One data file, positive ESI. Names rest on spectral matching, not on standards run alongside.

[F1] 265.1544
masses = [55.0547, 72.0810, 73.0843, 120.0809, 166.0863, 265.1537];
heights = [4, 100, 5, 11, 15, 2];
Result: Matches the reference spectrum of Valylphenylalanine. Formula C14H20N2O3, ion [M+H]+, structure CC(C)C(N)C(=O)NC(Cc1ccccc1)C(=O)O. (Carboxylic acids and derivatives). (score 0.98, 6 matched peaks). Observed at 143 s.
Peaks:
  55.0547: C4H7+
  72.0810: C4H10N+ valine immonium
  120.0809: C8H10N+ phenylalanine immonium
  166.0863: C9H12NO2+ (*NC(Cc1ccccc1)C(=O)O)
  265.1537: precursor

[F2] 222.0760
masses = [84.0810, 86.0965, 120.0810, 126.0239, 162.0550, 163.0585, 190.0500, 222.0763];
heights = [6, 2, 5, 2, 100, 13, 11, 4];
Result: Best ion formula, uncertain: C11H12NO4+. Observed at 146 s.
Peaks:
  120.0810: C8H10N+ (loss of C3H2O4)
  162.0550: C9H8NO2+ (loss of C2H4O2)
  190.0500: C10H8NO3+ (loss of CH4O)
  222.0763: precursor

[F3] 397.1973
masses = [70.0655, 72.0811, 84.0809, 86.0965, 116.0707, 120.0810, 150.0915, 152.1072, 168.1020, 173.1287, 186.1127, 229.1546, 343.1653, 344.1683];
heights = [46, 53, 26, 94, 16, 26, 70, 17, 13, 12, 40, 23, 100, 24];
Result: C19H29N2O7+; most likely C19H28N2O7 as [M+H]+. No structure assigned. Observed at 147 s.
Peaks:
  70.0655: C4H8N+
  72.0811: C4H10N+
  84.0809: C5H10N+
  86.0965: C5H12N+
  116.0707: C5H10NO2+
  120.0810: C8H10N+
  150.0915: C9H12NO+
  152.1072: C9H14NO+
  168.1020: C9H14NO2+
  173.1287: C8H17N2O2+
  186.1127: C9H16NO3+
  229.1546: C11H21N2O3+ (loss of C8H8O4)
  343.1653: C19H23N2O4+ (loss of 3 H2O)

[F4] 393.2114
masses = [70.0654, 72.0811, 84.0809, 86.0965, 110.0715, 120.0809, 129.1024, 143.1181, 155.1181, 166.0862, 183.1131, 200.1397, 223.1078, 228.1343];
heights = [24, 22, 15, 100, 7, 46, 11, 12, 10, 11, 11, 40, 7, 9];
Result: C19H29N4O5+; most likely C19H28N4O5 as [M+H]+. No structure assigned. Likely class: Polypeptides. Observed at 148 s.
Peaks:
  70.0654: C4H8N+
  72.0811: C4H10N+
  84.0809: C5H10N+
  86.0965: C5H12N+
  110.0715: C5H8N3+
  120.0809: C8H10N+
  129.1024: C6H13N2O+
  143.1181: C7H15N2O+
  155.1181: C8H15N2O+
  166.0862: C9H12NO2+
  183.1131: C9H15N2O2+
  200.1397: C9H18N3O2+ (loss of C10H11NO3)
  223.1078: C11H15N2O3+ (loss of C8H14N2O2)
  228.1343: C10H18N3O3+ (loss of C9H11NO2)

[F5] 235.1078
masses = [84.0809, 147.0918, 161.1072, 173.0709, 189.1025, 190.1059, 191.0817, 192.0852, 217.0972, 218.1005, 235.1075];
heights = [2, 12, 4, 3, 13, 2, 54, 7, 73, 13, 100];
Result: Composition C12H15N2O3+; not identified further. Observed at 149 s.
Peaks:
  147.0918: C9H11N2+ (loss of C3H4O3)
  161.1072: C10H13N2+ (loss of C2H2O3)
  173.0709: C10H9N2O+ (loss of C2H6O2)
  189.1025: C11H13N2O+ (loss of CH2O2)
  191.0817: C10H11N2O2+ (loss of C2H4O)
  217.0972: C12H13N2O2+ (loss of H2O)
  235.1075: precursor

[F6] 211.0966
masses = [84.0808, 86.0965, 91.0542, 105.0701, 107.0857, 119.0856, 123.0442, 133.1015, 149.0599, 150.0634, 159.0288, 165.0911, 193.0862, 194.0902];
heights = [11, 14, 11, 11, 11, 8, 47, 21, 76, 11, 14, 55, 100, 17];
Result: Ion C11H15O4+; neutral C11H14O4, RDBE 5; structure open. Observed at 150 s.
Peaks:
  91.0542: C7H7+ (loss of C4H8O4)
  105.0701: C8H9+ (loss of C3H6O4)
  107.0857: C8H11+ (loss of C3H4O4)
  119.0856: C9H11+ (loss of C2H4O4)
  123.0442: C7H7O2+ (loss of C4H8O2)
  133.1015: C10H13+ (loss of CH2O4)
  149.0599: C9H9O2+ (loss of C2H6O2)
  165.0911: C10H13O2+ (loss of CH2O2)
  193.0862: C11H13O3+ (loss of H2O)

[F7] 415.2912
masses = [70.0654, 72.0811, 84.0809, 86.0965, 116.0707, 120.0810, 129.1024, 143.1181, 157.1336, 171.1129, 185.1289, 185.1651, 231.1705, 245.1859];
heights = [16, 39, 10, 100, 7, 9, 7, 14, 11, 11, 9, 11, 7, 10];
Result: C20H39N4O5+; most likely C20H38N4O5 as [M+H]+. No structure assigned. Likely class: Polypeptides. Observed at 154 s.
Peaks:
  70.0654: C4H8N+
  72.0811: C4H10N+
  84.0809: C5H10N+
  86.0965: C5H12N+
  116.0707: C5H10NO2+
  120.0810: C8H10N+
  129.1024: C6H13N2O+
  143.1181: C7H15N2O+
  157.1336: C8H17N2O+
  171.1129: C8H15N2O2+
  185.1289: C9H17N2O2+
  185.1651: C10H21N2O+
  231.1705: C11H23N2O3+ (loss of C9H16N2O2)
  245.1859: C12H25N2O3+ (loss of C8H14N2O2)

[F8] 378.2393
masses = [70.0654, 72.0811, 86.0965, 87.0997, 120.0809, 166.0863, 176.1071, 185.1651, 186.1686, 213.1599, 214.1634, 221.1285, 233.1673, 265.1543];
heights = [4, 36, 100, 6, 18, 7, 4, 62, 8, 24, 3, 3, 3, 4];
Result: C20H32N3O4+; most likely C20H31N3O4 as [M+H]+. No structure assigned. Likely class: Polypeptides. Observed at 156 s.
Peaks:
  70.0654: C4H8N+
  72.0811: C4H10N+
  86.0965: C5H12N+
  120.0809: C8H10N+
  166.0863: C9H12NO2+
  185.1651: C10H21N2O+ (loss of C10H11NO3)
  213.1599: C11H21N2O2+ (loss of C9H11NO2)
Structure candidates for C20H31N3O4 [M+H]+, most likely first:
  Ile-Val-Phe, CCC(C)C(N)C(=O)NC(C(=O)NC(Cc1ccccc1)C(=O)O)C(C)C: 0.44
  Leu-Val-Phe, CC(C)CC(N)C(=O)NC(C(=O)NC(Cc1ccccc1)C(=O)O)C(C)C: 0.04
  Val-Ile-Phe, CCC(C)C(NC(=O)C(N)C(C)C)C(=O)NC(Cc1ccccc1)C(=O)O: 0.03
  not listed: 0.49

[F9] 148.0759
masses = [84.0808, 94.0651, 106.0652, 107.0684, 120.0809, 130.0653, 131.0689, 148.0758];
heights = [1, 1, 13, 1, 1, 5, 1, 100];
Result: Composition C9H10NO+; not identified further. Observed at 157 s.
Peaks:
  94.0651: C6H8N+ (loss of C3H2O)
  106.0652: C7H8N+ (loss of C2H2O)
  120.0809: C8H10N+ (loss of CO)
  130.0653: C9H8N+ (loss of H2O)
  148.0758: precursor

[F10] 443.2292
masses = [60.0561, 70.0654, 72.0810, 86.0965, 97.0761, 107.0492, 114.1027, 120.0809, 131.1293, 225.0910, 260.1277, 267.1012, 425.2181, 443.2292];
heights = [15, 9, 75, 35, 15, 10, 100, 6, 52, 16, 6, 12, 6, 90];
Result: C23H31N4O5+; most likely C23H30N4O5 as [M+H]+. No structure assigned. Observed at 159 s.
Peaks:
  70.0654: C4H8N+
  72.0810: C4H10N+
  86.0965: C5H12N+
  97.0761: C5H9N2+
  107.0492: C7H7O+
  114.1027: C5H12N3+
  120.0809: C8H10N+
  131.1293: C5H15N4+
  225.0910: C15H13O2+
  260.1277: C15H18NO3+ (loss of C8H13N3O2)
  267.1012: C17H15O3+ (loss of C6H16N4O2)
  425.2181: C23H29N4O4+ (loss of H2O)
  443.2292: precursor

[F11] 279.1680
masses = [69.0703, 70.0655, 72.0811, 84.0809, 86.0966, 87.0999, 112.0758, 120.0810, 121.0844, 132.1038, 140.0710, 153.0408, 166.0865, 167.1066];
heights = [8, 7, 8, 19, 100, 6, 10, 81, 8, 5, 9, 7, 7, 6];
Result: C15H22N2O3, [M+H]+: H-Leu-Phe-OH or an isomer (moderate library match). CC(C)CC(N)C(=O)NC(Cc1ccccc1)C(=O)O. Belongs to Organic acids and derivatives / Carboxylic acids and derivatives. Observed at 159 s.
Peaks:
  69.0703: C5H9+
  70.0655: C4H8N+
  72.0811: C4H10N+
  84.0809: C5H10N+ (loss of C10H13NO3)
  86.0966: C5H12N+ (loss of C10H11NO3)
  120.0810: C8H10N+ (loss of C7H13NO3)
  166.0865: C9H12NO2+ (loss of C6H11NO)

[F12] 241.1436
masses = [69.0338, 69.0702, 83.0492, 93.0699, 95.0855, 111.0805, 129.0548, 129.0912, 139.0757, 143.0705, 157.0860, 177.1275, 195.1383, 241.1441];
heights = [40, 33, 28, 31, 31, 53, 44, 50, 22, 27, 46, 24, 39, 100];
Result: Best formula C13H20O4 as [M+H]+; not identified further. Observed at 161 s.
Peaks:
  69.0338: C4H5O+ (loss of C9H16O3)
  69.0702: C5H9+ (loss of C8H12O4)
  83.0492: C5H7O+ (loss of C8H14O3)
  93.0699: C7H9+ (loss of C6H12O4)
  95.0855: C7H11+ (loss of C6H10O4)
  111.0805: C7H11O+ (loss of C6H10O3)
  129.0548: C6H9O3+ (loss of C7H12O)
  129.0912: C7H13O2+ (loss of C6H8O2)
  139.0757: C8H11O2+ (loss of C5H10O2)
  143.0705: C7H11O3+ (loss of C6H10O)
  157.0860: C8H13O3+ (loss of C5H8O)
  177.1275: C12H17O+ (loss of CH2O2 + H2O)
  195.1383: C12H19O2+ (loss of CH2O2)
  241.1441: precursor

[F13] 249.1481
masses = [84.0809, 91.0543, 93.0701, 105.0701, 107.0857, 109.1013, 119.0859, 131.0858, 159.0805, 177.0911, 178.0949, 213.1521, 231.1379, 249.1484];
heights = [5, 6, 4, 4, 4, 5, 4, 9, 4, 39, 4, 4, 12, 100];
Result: The ion is best explained as C15H21O3+. Observed at 162 s.
Peaks:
  91.0543: C7H7+ (loss of C8H14O3)
  93.0701: C7H9+ (loss of C8H12O3)
  105.0701: C8H9+ (loss of C7H12O3)
  107.0857: C8H11+ (loss of C7H10O3)
  109.1013: C8H13+ (loss of C7H8O3)
  119.0859: C9H11+ (loss of C6H10O3)
  131.0858: C10H11+ (loss of C5H10O3)
  159.0805: C11H11O+ (loss of C4H10O2)
  177.0911: C11H13O2+ (loss of C4H8O)
  231.1379: C15H19O2+ (loss of H2O)
  249.1484: precursor

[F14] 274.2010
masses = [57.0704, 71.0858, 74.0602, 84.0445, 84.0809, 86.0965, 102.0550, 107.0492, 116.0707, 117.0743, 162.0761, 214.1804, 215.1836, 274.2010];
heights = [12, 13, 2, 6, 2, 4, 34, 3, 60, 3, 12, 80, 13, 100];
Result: C14H28NO4+; most likely C14H27NO4 as [M+H]+. No structure assigned. Likely class: Carboxylic acids and derivatives. Observed at 165 s.
Peaks:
  57.0704: C4H9+
  71.0858: C5H11+
  84.0445: C4H6NO+ (loss of C10H22O3)
  86.0965: C5H12N+ (loss of C9H16O4)
  102.0550: C4H8NO2+ (loss of C10H20O2)
  116.0707: C5H10NO2+ (loss of C9H18O2)
  162.0761: C6H12NO4+ (loss of C8H16)
  214.1804: C12H24NO2+ (loss of C2H4O2)
  274.2010: precursor

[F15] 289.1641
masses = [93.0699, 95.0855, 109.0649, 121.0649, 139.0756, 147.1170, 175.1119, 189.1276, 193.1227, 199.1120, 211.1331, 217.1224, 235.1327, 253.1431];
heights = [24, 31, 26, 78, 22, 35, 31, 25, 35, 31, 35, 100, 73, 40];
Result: C14H25O6+; most likely C14H24O6 as [M+H]+. No structure assigned. Observed at 167 s.
Peaks:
  93.0699: C7H9+ (loss of C7H16O6)
  95.0855: C7H11+ (loss of C7H14O6)
  109.0649: C7H9O+ (loss of C7H16O5)
  121.0649: C8H9O+ (loss of C6H16O5)
  139.0756: C8H11O2+ (loss of C6H14O4)
  147.1170: C11H15+ (loss of C3H10O6)
  175.1119: C12H15O+ (loss of C2H10O5)
  189.1276: C13H17O+ (loss of CH8O5)
  193.1227: C12H17O2+ (loss of C2H8O4)
  199.1120: C14H15O+ (loss of H10O5)
  211.1331: C12H19O3+ (loss of C2H6O3)
  217.1224: C14H17O2+ (loss of H8O4)
  235.1327: C14H19O3+ (loss of 3 H2O)
  253.1431: C14H21O4+ (loss of 2 H2O)
Structure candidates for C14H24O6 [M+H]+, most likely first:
  3,10-dihydroxy-4,9-dimethyldodec-6-enedioic acid, CC(CC=CCC(C)C(O)CC(=O)O)C(O)CC(=O)O: 0.30
  not listed: 0.70

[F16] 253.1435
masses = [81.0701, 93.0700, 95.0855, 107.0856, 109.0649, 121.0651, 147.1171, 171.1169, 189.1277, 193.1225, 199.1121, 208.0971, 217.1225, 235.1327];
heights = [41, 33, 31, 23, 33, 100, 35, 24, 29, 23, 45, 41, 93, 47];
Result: Level 4: C14H21O4+. Possibly an in-source product of F15. Observed at 168 s.
Peaks:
  81.0701: C6H9+ (loss of C8H12O4)
  93.0700: C7H9+ (loss of C7H12O4)
  95.0855: C7H11+ (loss of C7H10O4)
  107.0856: C8H11+ (loss of C6H10O4)
  109.0649: C7H9O+ (loss of C7H12O3)
  121.0651: C8H9O+ (loss of C6H12O3)
  147.1171: C11H15+ (loss of C3H6O4)
  171.1169: C13H15+ (loss of CH6O4)
  189.1277: C13H17O+ (loss of CH2O2 + H2O)
  193.1225: C12H17O2+ (loss of C2H4O2)
  199.1121: C14H15O+ (loss of 3 H2O)
  217.1225: C14H17O2+ (loss of 2 H2O)
  235.1327: C14H19O3+ (loss of H2O)

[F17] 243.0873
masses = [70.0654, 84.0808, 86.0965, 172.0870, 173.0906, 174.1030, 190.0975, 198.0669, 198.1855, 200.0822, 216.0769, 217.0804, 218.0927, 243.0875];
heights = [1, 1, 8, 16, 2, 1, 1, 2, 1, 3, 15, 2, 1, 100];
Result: Level 2: lumichrome | C12H10N4O2 | [M+H]+ | Cc1cc2nc3nc(O)nc(O)c3nc2cc1C A positional isomer or stereoisomer could give the same spectrum. Class: Organoheterocyclic compounds / Pteridines and derivatives. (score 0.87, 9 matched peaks). Observed at 168 s.
Peaks:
  172.0870: C10H10N3+ (loss of C2HNO2)
  198.0669: C11H8N3O+ (loss of CH3NO)
  200.0822: C11H10N3O+ (loss of HNCO)
  216.0769: C11H10N3O2+ (loss of HCN)
  243.0875: precursor

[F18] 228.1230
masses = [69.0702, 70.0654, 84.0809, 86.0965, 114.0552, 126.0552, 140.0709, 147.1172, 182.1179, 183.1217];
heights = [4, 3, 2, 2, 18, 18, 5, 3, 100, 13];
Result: C11H18NO4+; most likely C11H17NO4 as [M+H]+. No structure assigned. Likely class: Carboxylic acids and derivatives. Observed at 168 s.
Peaks:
  114.0552: C5H8NO2+ (loss of C6H10O2)
  126.0552: C6H8NO2+ (loss of C5H10O2)
  140.0709: C7H10NO2+ (loss of C4H8O2)
  182.1179: C10H16NO2+ (loss of CH2O2)
Structure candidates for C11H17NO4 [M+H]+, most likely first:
  2-(2,6-dioxopiperidin-1-yl)-4-methylpentanoic acid, CC(C)CC(C(=O)O)N1C(=O)CCCC1=O: 0.15
  2-(2,6-dioxopiperidin-1-yl)-3-methylpentanoic acid, CCC(C)C(C(=O)O)N1C(=O)CCCC1=O: 0.14
  2-(2,6-dioxopiperidin-1-yl)hexanoic acid, CCCCC(C(=O)O)N1C(=O)CCCC1=O: 0.08
  not listed: 0.63

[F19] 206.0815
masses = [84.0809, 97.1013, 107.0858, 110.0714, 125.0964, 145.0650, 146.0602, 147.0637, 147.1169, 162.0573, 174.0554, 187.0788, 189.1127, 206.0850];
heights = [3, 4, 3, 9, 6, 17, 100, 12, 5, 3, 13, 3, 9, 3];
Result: C11H12NO3+; most likely C11H11NO3 as [M+H]+. No structure assigned. Observed at 169 s.
Peaks:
  145.0650: C10H9O+ (loss of CH3NO2)
  146.0602: C9H8NO+ (loss of C2H4O2)
  174.0554: C10H8NO2+ (loss of CH4O)
Structure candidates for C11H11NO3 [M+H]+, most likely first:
  Methyl oxindole-3-acetate, COC(=O)CC1C(=O)Nc2ccccc21: 0.40
  not listed: 0.60

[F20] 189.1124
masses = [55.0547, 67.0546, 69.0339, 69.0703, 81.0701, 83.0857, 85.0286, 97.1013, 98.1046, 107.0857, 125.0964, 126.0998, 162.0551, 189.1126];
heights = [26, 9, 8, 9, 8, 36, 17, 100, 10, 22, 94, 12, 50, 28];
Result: C9H17O4+; most likely C9H16O4 as [M+H]+. No structure assigned. Likely class: Fatty Acyls. Observed at 170 s.
Peaks:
  55.0547: C4H7+ (loss of C5H10O4)
  67.0546: C5H7+ (loss of C4H10O4)
  69.0339: C4H5O+ (loss of C5H12O3)
  69.0703: C5H9+ (loss of C4H8O4)
  81.0701: C6H9+ (loss of C3H8O4)
  83.0857: C6H11+ (loss of C3H6O4)
  85.0286: C4H5O2+ (loss of C5H12O2)
  97.1013: C7H13+ (loss of C2H4O4)
  107.0857: C8H11+ (loss of CH6O4)
  125.0964: C8H13O+ (loss of CH2O2 + H2O)
  189.1126: precursor
Structure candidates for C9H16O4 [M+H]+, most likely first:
  Azelaic acid, O=C(O)CCCCCCCC(=O)O: 0.50
  3-ethylheptanedioic acid, CCC(CCCC(=O)O)CC(=O)O: 0.03
  3,4-dimethylheptanedioic acid, CC(CCC(=O)O)C(C)CC(=O)O: 0.03
  not listed: 0.44

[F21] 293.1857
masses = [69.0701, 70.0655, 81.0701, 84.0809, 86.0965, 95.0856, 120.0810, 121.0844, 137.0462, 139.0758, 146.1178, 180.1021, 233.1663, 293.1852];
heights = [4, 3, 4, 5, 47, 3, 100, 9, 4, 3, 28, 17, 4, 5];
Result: C16H25N2O3+; most likely C16H24N2O3 as [M+H]+. No structure assigned. Likely class: Carboxylic acids and derivatives. Observed at 171 s.
Peaks:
  84.0809: C5H10N+
  86.0965: C5H12N+
  120.0810: C8H10N+ (loss of C8H15NO3)
  146.1178: C7H16NO2+ (loss of C9H9NO)
  180.1021: C10H14NO2+ (loss of C6H11NO)
  293.1852: precursor
Structure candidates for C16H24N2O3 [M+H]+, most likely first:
  COC(=O)C(CC(C)C)NC(=O)C(N)Cc1ccccc1: 0.20
  not listed: 0.80

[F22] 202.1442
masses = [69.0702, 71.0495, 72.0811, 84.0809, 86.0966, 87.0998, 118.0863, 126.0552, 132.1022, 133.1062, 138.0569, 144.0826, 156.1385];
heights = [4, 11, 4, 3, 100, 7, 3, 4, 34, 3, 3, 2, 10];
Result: C10H20NO3+; most likely C10H19NO3 as [M+H]+. No structure assigned. Likely class: Carboxylic acids and derivatives. Observed at 173 s.
Peaks:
  71.0495: C4H7O+ (loss of C6H13NO2)
  72.0811: C4H10N+ (loss of C6H10O3)
  86.0966: C5H12N+ (loss of C5H8O3)
  132.1022: C6H14NO2+ (loss of C4H6O)
  156.1385: C9H18NO+ (loss of CH2O2)

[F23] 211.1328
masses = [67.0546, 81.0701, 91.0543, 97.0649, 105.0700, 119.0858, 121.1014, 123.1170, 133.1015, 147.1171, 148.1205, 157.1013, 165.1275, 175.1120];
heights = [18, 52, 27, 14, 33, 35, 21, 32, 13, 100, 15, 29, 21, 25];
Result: Composition C12H19O3+; not identified further. May be an in-source fragment. Observed at 173 s.
Peaks:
  67.0546: C5H7+ (loss of C7H12O3)
  81.0701: C6H9+ (loss of C6H10O3)
  91.0543: C7H7+ (loss of C5H12O3)
  97.0649: C6H9O+ (loss of C6H10O2)
  105.0700: C8H9+ (loss of C4H10O3)
  119.0858: C9H11+ (loss of C3H8O3)
  123.1170: C9H15+ (loss of C3H4O3)
  133.1015: C10H13+ (loss of C2H6O3)
  147.1171: C11H15+ (loss of CH2O2 + H2O)
  157.1013: C12H13+ (loss of 3 H2O)
  165.1275: C11H17O+ (loss of CH2O2)
  175.1120: C12H15O+ (loss of 2 H2O)

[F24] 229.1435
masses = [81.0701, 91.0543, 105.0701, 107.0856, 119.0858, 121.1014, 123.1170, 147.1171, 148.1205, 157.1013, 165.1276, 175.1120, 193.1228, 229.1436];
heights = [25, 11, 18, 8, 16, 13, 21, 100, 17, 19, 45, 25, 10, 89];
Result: Composition C12H21O4+; not identified further. Observed at 174 s.
Peaks:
  81.0701: C6H9+ (loss of C6H12O4)
  91.0543: C7H7+ (loss of C5H14O4)
  105.0701: C8H9+ (loss of C4H12O4)
  107.0856: C8H11+ (loss of C4H10O4)
  119.0858: C9H11+ (loss of C3H10O4)
  123.1170: C9H15+ (loss of C3H6O4)
  147.1171: C11H15+ (loss of CH6O4)
  157.1013: C12H13+ (loss of H8O4)
  165.1276: C11H17O+ (loss of CH2O2 + H2O)
  175.1120: C12H15O+ (loss of 3 H2O)
  193.1228: C12H17O2+ (loss of 2 H2O)
  229.1436: precursor

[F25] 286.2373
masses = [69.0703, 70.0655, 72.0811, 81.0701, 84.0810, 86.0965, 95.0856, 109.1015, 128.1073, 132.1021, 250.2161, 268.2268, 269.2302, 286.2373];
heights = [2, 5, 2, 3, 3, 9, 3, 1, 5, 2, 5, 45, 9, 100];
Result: C16H32NO3+; most likely C16H31NO3 as [M+H]+. No structure assigned. Observed at 174 s.
Peaks:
  70.0655: C4H8N+
  81.0701: C6H9+
  84.0810: C5H10N+
  86.0965: C5H12N+
  95.0856: C7H11+ (loss of C9H21NO3)
  128.1073: C7H14NO+ (loss of C9H18O2)
  132.1021: C6H14NO2+ (loss of C10H18O)
  250.2161: C16H28NO+ (loss of 2 H2O)
  268.2268: C16H30NO2+ (loss of H2O)
  286.2373: precursor
Structure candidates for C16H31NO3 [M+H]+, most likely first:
  CC1NC(CCCCCCCCCC(=O)O)CCC1O (in silico): 0.13
  not listed: 0.87

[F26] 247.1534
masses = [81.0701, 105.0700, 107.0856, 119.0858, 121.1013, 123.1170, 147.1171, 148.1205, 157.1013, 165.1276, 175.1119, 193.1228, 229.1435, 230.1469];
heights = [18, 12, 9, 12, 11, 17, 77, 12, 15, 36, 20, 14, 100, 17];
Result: C12H23O5+; most likely C12H22O5 as [M+H]+. No structure assigned. Observed at 174 s.
Peaks:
  81.0701: C6H9+ (loss of C6H14O5)
  105.0700: C8H9+ (loss of C4H14O5)
  107.0856: C8H11+ (loss of C4H12O5)
  119.0858: C9H11+ (loss of C3H12O5)
  123.1170: C9H15+ (loss of C3H8O5)
  147.1171: C11H15+ (loss of CH8O5)
  157.1013: C12H13+ (loss of H10O5)
  165.1276: C11H17O+ (loss of CH6O4)
  175.1119: C12H15O+ (loss of H8O4)
  193.1228: C12H17O2+ (loss of 3 H2O)
  229.1435: C12H21O4+ (loss of H2O)
Structure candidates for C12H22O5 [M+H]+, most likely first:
  3-hydroxydodecanedioic acid, O=C(O)CCCCCCCCC(O)CC(=O)O: 0.30
  6-hydroxydodecanedioic acid, O=C(O)CCCCCC(O)CCCCC(=O)O: 0.08
  5-hydroxydodecanedioic acid, O=C(O)CCCCCCC(O)CCCC(=O)O: 0.05
  not listed: 0.57

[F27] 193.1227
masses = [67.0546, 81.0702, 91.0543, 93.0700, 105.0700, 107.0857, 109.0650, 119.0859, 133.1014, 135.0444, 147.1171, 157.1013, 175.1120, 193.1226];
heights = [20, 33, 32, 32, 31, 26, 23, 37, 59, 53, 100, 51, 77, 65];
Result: Composition C12H17O2+; not identified further. May be an in-source fragment. Observed at 175 s.
Peaks:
  67.0546: C5H7+ (loss of C7H10O2)
  81.0702: C6H9+ (loss of C6H8O2)
  91.0543: C7H7+ (loss of C5H10O2)
  93.0700: C7H9+ (loss of C5H8O2)
  105.0700: C8H9+ (loss of C4H8O2)
  107.0857: C8H11+ (loss of C4H6O2)
  109.0650: C7H9O+ (loss of C5H8O)
  119.0859: C9H11+ (loss of C3H6O2)
  133.1014: C10H13+ (loss of C2H4O2)
  135.0444: C8H7O2+ (loss of C4H10)
  147.1171: C11H15+ (loss of CH2O2)
  157.1013: C12H13+ (loss of 2 H2O)
  175.1120: C12H15O+ (loss of H2O)
  193.1226: precursor

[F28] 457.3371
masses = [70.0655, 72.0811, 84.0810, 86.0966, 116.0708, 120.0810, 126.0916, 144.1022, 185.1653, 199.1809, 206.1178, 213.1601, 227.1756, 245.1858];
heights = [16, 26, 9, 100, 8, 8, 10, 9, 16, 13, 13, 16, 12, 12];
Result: C23H45N4O5+; most likely C23H44N4O5 as [M+H]+. No structure assigned. Observed at 175 s.
Peaks:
  70.0655: C4H8N+
  72.0811: C4H10N+
  84.0810: C5H10N+
  86.0966: C5H12N+
  116.0708: C5H10NO2+
  120.0810: C8H10N+
  126.0916: C7H12NO+
  144.1022: C7H14NO2+
  185.1653: C10H21N2O+
  199.1809: C11H23N2O+
  206.1178: C12H16NO2+
  213.1601: C11H21N2O2+
  227.1756: C12H23N2O2+
  245.1858: C12H25N2O3+

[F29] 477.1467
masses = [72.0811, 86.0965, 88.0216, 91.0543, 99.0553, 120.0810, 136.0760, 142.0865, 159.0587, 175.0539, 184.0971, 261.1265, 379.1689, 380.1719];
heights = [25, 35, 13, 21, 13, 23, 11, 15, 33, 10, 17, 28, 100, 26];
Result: C19H30N2O8PS+; most likely C19H29N2O8PS as [M+H]+. No structure assigned. Likely class: Carboxylic acids and derivatives. Observed at 178 s.
Peaks:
  72.0811: C4H10N+
  86.0965: C5H12N+
  88.0216: C3H6NS+
  91.0543: C7H7+
  99.0553: C4H7N2O+
  120.0810: C8H10N+
  136.0760: C8H10NO+
  142.0865: C7H12NO2+
  159.0587: C6H11N2OS+
  184.0971: C9H14NO3+
  379.1689: C19H27N2O4S+ (loss of H3PO4)
Structure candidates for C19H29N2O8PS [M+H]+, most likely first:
  CC(C)(COP(=O)(O)O)C(O)C(=O)NCCC(=O)NCCSC(=O)Cc1ccccc1 (in silico): 0.22
  not listed: 0.78

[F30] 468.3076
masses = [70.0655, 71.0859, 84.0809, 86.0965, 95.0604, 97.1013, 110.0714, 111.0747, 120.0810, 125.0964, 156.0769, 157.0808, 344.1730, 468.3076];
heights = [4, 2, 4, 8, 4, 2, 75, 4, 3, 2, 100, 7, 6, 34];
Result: C24H42N3O6+; most likely C24H41N3O6 as [M+H]+. No structure assigned. Likely class: Carboxylic acids and derivatives. Observed at 182 s.
Peaks:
  86.0965: C5H12N+
  110.0714: C5H8N3+
  156.0769: C6H10N3O2+
  468.3076: precursor

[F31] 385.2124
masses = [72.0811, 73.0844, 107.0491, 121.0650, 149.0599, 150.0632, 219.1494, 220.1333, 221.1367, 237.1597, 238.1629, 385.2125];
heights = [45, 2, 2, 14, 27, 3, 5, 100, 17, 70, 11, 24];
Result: Composition C22H29N2O4+; not identified further. Observed at 183 s.
Peaks:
  72.0811: C4H10N+
  121.0650: C8H9O+
  149.0599: C9H9O2+
  219.1494: C13H19N2O+ (loss of C9H10O3)
  220.1333: C13H18NO2+ (loss of C9H11NO2)
  237.1597: C13H21N2O2+ (loss of C9H8O2)
  385.2125: precursor

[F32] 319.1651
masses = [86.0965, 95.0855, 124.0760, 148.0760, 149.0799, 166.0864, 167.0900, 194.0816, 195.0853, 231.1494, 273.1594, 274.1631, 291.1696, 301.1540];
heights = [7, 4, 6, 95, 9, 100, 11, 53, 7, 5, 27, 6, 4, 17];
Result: C17H23N2O4+; most likely C17H22N2O4 as [M+H]+. No structure assigned. Observed at 183 s.
Peaks:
  86.0965: C5H12N+
  124.0760: C7H10NO+ (loss of C10H13NO3)
  148.0760: C9H10NO+ (loss of C8H13NO3)
  166.0864: C9H12NO2+ (loss of C8H11NO2)
  194.0816: C10H12NO3+ (loss of C7H11NO)
  231.1494: C14H19N2O+ (loss of C3H4O3)
  273.1594: C16H21N2O2+ (loss of CH2O2)
  291.1696: C16H23N2O3+ (loss of CO)
  301.1540: C17H21N2O3+ (loss of H2O)

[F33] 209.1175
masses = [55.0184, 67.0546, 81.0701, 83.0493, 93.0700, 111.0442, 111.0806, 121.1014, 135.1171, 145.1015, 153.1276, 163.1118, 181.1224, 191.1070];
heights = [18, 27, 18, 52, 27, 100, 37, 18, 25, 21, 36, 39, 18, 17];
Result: Composition C12H17O3+; not identified further. Observed at 184 s.
Peaks:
  55.0184: C3H3O+ (loss of C9H14O2)
  67.0546: C5H7+ (loss of C7H10O3)
  81.0701: C6H9+ (loss of C6H8O3)
  83.0493: C5H7O+ (loss of C7H10O2)
  93.0700: C7H9+ (loss of C5H8O3)
  111.0442: C6H7O2+ (loss of C6H10O)
  111.0806: C7H11O+ (loss of C5H6O2)
  135.1171: C10H15+ (loss of C2H2O3)
  145.1015: C11H13+ (loss of CH2O2 + H2O)
  153.1276: C10H17O+ (loss of C2O2)
  163.1118: C11H15O+ (loss of CH2O2)
  181.1224: C11H17O2+ (loss of CO)
  191.1070: C12H15O2+ (loss of H2O)

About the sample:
Organism: Mus musculus
Instrument: Q-Exactive
Preparation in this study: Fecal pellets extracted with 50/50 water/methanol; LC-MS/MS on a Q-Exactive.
This injection: dose: 8 weeks; treatment: room air control; genotype: LDLR knockout; setting: On counter; extract: 50/50 water/methanol; material: feces; medium: high-fat diet; cage: 4; latitude and longitude as deposited: 32.84 N, 117.26 W; time: collection 1
Data set: Mouse Fecal Metabolites
MassIVE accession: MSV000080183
